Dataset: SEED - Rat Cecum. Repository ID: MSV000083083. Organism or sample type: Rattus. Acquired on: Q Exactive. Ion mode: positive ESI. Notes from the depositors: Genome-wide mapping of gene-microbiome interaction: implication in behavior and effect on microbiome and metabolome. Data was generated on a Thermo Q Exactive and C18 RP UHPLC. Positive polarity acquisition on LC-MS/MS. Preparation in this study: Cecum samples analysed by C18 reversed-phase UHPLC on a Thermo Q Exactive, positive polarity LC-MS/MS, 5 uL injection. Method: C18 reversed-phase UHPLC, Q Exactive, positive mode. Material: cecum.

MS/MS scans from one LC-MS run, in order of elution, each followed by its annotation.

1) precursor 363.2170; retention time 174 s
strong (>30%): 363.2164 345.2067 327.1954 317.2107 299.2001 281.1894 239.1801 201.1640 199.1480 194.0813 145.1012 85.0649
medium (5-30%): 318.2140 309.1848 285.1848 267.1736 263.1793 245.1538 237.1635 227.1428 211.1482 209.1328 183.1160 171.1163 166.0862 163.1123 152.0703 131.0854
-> C21H31O5+; most likely C21H30O5 as [M+H]+. No structure assigned. Class: Steroids and steroid derivatives.
Assigned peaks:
- 85.0649 C5H9O+
- 131.0854 C10H11+
- 145.1012 C11H13+
- 163.1123 C11H15O+
- 171.1163 C13H15+
- 183.1160 C14H15+
- 199.1480 C15H19+
- 201.1640 C15H21+
- 211.1482 C16H19+
- 227.1428 C16H19O+
- 237.1635 C18H21+
- 239.1801 C18H23+
- 245.1538 C16H21O2+
- 263.1793 C20H23+
- 267.1736 C19H23O+ (C2H8O4 lost)
- 281.1894 C20H25O+ (CH6O4 lost)
- 285.1848 C19H25O2+ (C2H6O3 lost)
- 299.2001 C20H27O2+ (CH2O2 + H2O lost)
- 309.1848 C21H25O2+ (3 H2O lost)
- 317.2107 C20H29O3+ (CH2O2 lost)
- 327.1954 C21H27O3+ (2 H2O lost)
- 345.2067 C21H29O4+ (H2O lost)
- 363.2164 C21H31O5+ precursor
Possible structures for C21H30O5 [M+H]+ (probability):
- 5beta-Dihydroaldosterone, CC12CCC(=O)CC1CCC1C2C(O)CC2(C=O)C(C(=O)CO)CCC12, p=10%
- CC(=O)C1CCC2C3CCC4CC(=O)CCC4(C)C3C(O)CC12C(=O)O, p=5%
- something else, p=85%

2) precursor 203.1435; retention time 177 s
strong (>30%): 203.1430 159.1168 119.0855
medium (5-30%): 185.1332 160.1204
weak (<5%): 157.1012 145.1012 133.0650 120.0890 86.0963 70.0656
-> The ion is C14H19O+.
Assigned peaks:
- 119.0855 C9H11+ (C5H8O lost)
- 133.0650 C9H9O+ (C5H10 lost)
- 157.1012 C12H13+ (C2H6O lost)
- 159.1168 C12H15+ (C2H4O lost)
- 185.1332 C14H17+ (H2O lost)
- 203.1430 C14H19O+ precursor

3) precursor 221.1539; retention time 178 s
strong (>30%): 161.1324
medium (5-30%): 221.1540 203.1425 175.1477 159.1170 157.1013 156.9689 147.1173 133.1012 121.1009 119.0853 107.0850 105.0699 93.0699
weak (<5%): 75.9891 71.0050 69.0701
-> C14H21O2+; most likely C14H20O2 as [M+H]+. No structure assigned.
Assigned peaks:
- 69.0701 C5H9+
- 93.0699 C7H9+
- 105.0699 C8H9+
- 107.0850 C8H11+
- 119.0853 C9H11+
- 121.1009 C9H13+
- 133.1012 C10H13+ (C4H8O2 lost)
- 147.1173 C11H15+ (C3H6O2 lost)
- 157.1013 C12H13+ (C2H8O2 lost)
- 159.1170 C12H15+ (C2H6O2 lost)
- 161.1324 C12H17+ (C2H4O2 lost)
- 175.1477 C13H19+ (CH2O2 lost)
- 203.1425 C14H19O+ (H2O lost)
- 221.1540 C14H21O2+ precursor

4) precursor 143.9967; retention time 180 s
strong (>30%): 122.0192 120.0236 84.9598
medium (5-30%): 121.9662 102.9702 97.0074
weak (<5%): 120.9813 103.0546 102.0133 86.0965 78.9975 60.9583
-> Not annotated.

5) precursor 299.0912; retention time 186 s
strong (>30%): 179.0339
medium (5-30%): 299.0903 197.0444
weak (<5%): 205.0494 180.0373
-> The ion is C17H15O5+.
Assigned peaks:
- 179.0339 C9H7O4+
- 197.0444 C9H9O5+
- 299.0903 C17H15O5+ precursor
